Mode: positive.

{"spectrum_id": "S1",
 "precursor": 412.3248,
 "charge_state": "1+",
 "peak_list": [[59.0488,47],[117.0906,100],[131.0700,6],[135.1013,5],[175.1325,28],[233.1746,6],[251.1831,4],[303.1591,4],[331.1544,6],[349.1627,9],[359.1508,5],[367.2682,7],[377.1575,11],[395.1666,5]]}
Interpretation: Ion C20H46NO7+, likely [M+NH4]+ of C20H42O7; structure open. Eluted at 9.5 min.
Ranked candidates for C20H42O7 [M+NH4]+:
- 0.34 CCOC(C)COC(C)COC(C)COC(C)COC(C)COC(C)CO
- 0.19 CCOCC(C)OCC(C)OCC(C)OCC(C)OCC(C)OCC(C)O
- 0.47 none of these
Annotated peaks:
- 59.0488 C3H7O+
- 117.0906 C6H13O2+
- 131.0700 C6H11O3+
- 135.1013 C6H15O3+
- 175.1325 C9H19O3+
- 367.2682 C18H39O7+

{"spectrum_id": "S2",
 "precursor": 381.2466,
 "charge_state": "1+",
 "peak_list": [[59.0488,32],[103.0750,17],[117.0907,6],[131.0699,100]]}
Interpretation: Ion C18H37O8+, likely [M+H]+ of C18H36O8; structure open. Eluted at 9.8 min.
Ranked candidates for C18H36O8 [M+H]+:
- 0.18 CC(O)COC(C)COC(C)COC(C)COC(C)COC(C)C(=O)O (in silico)
- 0.05 CC(O)COC(C)COC(C)COC(C)C(=O)OC(C)COC(C)CO
- 0.03 CC(O)COC(C)COC(C)COC(C)COC(C)COCCC(=O)O
- 0.74 none of these
Annotated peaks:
- 59.0488 C3H7O+
- 103.0750 C5H11O2+
- 117.0907 C6H13O2+
- 131.0699 C6H11O3+

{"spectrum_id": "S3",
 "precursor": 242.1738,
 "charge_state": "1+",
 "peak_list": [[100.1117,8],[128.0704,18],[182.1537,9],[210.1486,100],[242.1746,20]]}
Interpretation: Composition C13H24NO3+; not identified further. Eluted at 10.1 min.
Annotated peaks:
- 100.1117 C6H14N+
- 128.0704 C6H10NO2+
- 182.1537 C11H20NO+
- 210.1486 C12H20NO2+
- 242.1746 C13H24NO3+ (precursor)

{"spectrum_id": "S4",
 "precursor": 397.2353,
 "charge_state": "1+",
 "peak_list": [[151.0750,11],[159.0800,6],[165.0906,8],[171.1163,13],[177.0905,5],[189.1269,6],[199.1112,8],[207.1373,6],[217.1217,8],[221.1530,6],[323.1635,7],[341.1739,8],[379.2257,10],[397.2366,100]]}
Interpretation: Composition C25H33O4+; not identified further. Eluted at 10.3 min.
Annotated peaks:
- 151.0750 C9H11O2+
- 159.0800 C11H11O+
- 165.0906 C10H13O2+
- 171.1163 C13H15+
- 177.0905 C11H13O2+
- 189.1269 C13H17O+
- 199.1112 C14H15O+
- 207.1373 C13H19O2+
- 217.1217 C14H17O2+
- 221.1530 C14H21O2+
- 323.1635 C21H23O3+
- 341.1739 C21H25O4+
- 379.2257 C25H31O3+
- 397.2366 C25H33O4+ (precursor)

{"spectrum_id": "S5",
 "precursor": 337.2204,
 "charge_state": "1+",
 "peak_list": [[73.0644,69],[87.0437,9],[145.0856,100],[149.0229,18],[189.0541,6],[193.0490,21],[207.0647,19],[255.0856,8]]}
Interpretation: Composition C16H33O7+; not identified further. Another ion of the same compound would help confirm this. Eluted at 10.4 min.
Annotated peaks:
- 73.0644 C4H9O+
- 87.0437 C4H7O2+
- 145.0856 C7H13O3+

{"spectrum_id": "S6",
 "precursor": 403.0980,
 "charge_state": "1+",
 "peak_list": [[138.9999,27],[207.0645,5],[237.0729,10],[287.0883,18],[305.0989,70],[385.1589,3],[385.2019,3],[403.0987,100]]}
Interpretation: Ion C18H20NaO9+, likely [M+Na]+ of C18H20O9; structure open. Eluted at 10.6 min.
Annotated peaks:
- 138.9999 C4H4NaO4+
- 207.0645 C11H11O4+
- 237.0729 C10H14NaO5+
- 287.0883 C14H16NaO5+
- 305.0989 C14H18NaO6+
- 403.0987 C18H20NaO9+ (precursor)

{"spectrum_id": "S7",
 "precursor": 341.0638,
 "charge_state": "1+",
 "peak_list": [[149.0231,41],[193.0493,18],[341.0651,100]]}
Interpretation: Composition C18H13O7+; not identified further. Eluted at 10.9 min.
Annotated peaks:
- 149.0231 C8H5O3+
- 193.0493 C10H9O4+
- 341.0651 C18H13O7+ (precursor)

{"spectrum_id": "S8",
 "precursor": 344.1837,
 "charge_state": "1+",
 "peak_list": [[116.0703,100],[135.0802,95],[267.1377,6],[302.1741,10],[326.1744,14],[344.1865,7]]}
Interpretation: Composition C20H26NO4+; not identified further. Eluted at 11.0 min.
Annotated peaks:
- 116.0703 C5H10NO2+
- 135.0802 C9H11O+
- 267.1377 C18H19O2+
- 302.1741 C18H24NO3+
- 326.1744 C20H24NO3+
- 344.1865 C20H26NO4+ (precursor)

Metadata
Source given for the study: environmental samples
Mass spectrometer: LTQ Orbitrap Elite
Study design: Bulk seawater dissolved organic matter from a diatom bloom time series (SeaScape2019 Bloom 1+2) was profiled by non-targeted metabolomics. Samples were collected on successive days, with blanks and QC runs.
Material: bulk seawater dissolved organic matter
Extract: solid phase extraction, PPL 200 mg
Study: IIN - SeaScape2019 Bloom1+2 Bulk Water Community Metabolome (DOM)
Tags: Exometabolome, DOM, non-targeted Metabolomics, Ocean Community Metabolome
